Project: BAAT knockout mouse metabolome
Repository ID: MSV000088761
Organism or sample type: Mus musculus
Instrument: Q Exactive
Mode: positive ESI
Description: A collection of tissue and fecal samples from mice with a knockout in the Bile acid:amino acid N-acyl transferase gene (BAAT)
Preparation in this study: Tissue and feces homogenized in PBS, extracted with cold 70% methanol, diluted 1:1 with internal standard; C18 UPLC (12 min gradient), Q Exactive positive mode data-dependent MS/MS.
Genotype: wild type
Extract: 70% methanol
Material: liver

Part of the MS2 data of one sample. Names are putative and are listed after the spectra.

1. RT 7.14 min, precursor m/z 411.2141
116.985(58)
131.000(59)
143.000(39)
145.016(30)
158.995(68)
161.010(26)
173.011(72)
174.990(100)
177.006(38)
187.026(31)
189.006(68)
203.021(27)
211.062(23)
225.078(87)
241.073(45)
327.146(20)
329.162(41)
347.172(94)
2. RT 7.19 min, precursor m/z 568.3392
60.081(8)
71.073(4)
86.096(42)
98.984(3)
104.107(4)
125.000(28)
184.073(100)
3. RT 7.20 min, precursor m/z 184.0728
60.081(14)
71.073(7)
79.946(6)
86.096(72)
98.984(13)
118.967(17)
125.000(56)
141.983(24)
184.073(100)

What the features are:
1 (411.2141): No annotation.
2 (568.3392): [M+H]+ of LPC 22:6, C30H50NO7P (rule-based lipid annotation).
Peak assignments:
60.081: C3H10N+
86.096: C5H12N+
125.000: C2H6O4P+
184.073: C5H15NO4P+
3 (184.0728): Ion formula C5H15NO4P+; adduct and structure open. Possibly formed in the source.
Peak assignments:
60.081: C3H10N+
86.096: C5H12N+ loss of H3PO4
98.984: H4O4P+ loss of C5H11N
125.000: C2H6O4P+ loss of C3H9N
184.073: C5H15NO4P+ precursor
